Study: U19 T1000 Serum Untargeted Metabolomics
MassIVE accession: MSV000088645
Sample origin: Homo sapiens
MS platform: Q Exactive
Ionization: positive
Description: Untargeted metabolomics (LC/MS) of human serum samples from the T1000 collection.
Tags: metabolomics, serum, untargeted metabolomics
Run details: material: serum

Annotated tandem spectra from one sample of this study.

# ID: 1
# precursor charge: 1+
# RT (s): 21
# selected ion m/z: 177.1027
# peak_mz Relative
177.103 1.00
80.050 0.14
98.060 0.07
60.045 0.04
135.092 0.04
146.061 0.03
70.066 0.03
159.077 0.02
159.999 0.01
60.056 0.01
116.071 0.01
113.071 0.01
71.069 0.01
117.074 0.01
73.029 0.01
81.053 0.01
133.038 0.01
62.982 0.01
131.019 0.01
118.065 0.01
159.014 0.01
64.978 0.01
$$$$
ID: cotinine, CN1C(=O)CCC1c1cccnc1; C10H12N2O, [M+H]+. No standard was run.
Annotated peaks: 177.103 C10H13N2O+ (precursor) | 146.061 C9H8NO+ loss of CH5N | 135.092 C8H11N2+ loss of C2H2O | 118.065 C8H8N+ loss of C2H5NO | 113.071 C5H9N2O+ loss of C5H4 | 98.060 C5H8NO+ (*C1CCC(=O)N1C) | 80.050 C5H6N+ (*c1cccnc1) | 70.066 C4H8N+ pyrrolinium (proline/pyrrolidine immonium) | 60.045 C2H6NO+
Structure candidates for C10H12N2O [M+H]+, most likely first: cotinine, CN1C(=O)CCC1c1cccnc1, p=94% | something else, p=6%

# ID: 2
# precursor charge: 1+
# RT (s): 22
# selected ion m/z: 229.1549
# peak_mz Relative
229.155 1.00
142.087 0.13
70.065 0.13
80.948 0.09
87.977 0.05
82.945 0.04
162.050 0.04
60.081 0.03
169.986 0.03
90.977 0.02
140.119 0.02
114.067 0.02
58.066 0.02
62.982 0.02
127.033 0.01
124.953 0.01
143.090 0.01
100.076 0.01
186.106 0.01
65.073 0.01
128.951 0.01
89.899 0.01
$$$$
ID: Ion formula C11H21N2O3+; adduct and structure open. Class: Carboxylic acids and derivatives.
Annotated peaks: 229.155 C11H21N2O3+ (precursor) | 142.087 C7H12NO2+ loss of C4H9NO | 100.076 C5H10NO+ | 70.065 C4H8N+ | 60.081 C3H10N+ | 58.066 C3H8N+
Structure candidates for C11H20N2O3 [M]+, most likely first: Tmap, CC(C(=O)N1CCCC1C(=O)[O-])[N+](C)(C)C, p=30% | something else, p=70%

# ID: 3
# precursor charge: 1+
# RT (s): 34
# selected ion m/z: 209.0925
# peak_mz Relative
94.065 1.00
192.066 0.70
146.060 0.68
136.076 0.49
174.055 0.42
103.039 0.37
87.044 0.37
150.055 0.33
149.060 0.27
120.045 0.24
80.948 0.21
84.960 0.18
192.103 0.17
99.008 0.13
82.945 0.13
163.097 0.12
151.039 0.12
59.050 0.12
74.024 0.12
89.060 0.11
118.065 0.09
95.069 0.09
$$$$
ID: Level 3: C10H12N2O3 | [M+H]+ | Kynurenine or isomer | C(C(=O)c1ccccc1N)C(N)C(=O)O.
Annotated peaks: 192.066 C10H10NO3+ loss of NH3 | 174.055 C10H8NO2+ loss of H2O + NH3 | 150.055 C8H8NO2+ loss of C2H5NO | 146.060 C9H8NO+ loss of CH5NO2 | 136.076 C8H10NO+ loss of C2H3NO2 | 120.045 C7H6NO+ loss of C3H7NO2 | 118.065 C8H8N+ loss of C2H5NO3 | 99.008 C4H3O3+ | 94.065 C6H8N+ | 74.024 C2H4NO2+

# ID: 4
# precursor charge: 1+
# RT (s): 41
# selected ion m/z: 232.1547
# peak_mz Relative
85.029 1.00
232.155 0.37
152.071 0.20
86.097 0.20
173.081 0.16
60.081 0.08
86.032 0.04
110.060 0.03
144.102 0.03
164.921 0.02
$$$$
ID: Fragments are those of a acylcarnitine. Mass fits CAR 4:0, C11H21NO4, as [M+H]+.
Annotated peaks: 232.155 C11H22NO4+ (precursor) | 173.081 C8H13O4+ loss of C3H9N | 152.071 C8H10NO2+ loss of C3H12O2 | 86.097 C5H12N+ | 85.029 C4H5O2+ | 60.081 C3H10N+

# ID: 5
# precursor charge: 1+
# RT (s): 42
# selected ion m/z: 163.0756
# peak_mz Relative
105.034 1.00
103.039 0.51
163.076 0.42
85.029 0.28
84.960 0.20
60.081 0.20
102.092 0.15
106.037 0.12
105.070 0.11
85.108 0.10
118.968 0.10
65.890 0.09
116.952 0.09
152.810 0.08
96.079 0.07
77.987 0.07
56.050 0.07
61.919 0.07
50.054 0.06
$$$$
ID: C10H11O2+; most likely C10H10O2 as [M+H]+. No structure assigned.
Annotated peaks: 163.076 C10H11O2+ (precursor) | 105.070 C8H9+ loss of C2H2O2 | 105.034 C7H5O+ loss of C3H6O | 85.029 C4H5O2+ loss of C6H6
Structure candidates for C10H10O2 [M+H]+, most likely first: Benzoylacetone, CC(=O)CC(=O)c1ccccc1, p=36% | Allyl benzoate, C=CCOC(=O)c1ccccc1, p=12% | 2-methyl-7,8-dihydrochromen-4-one, Cc1cc(=O)c2c(o1)CCC=C2, p=10% | something else, p=42%
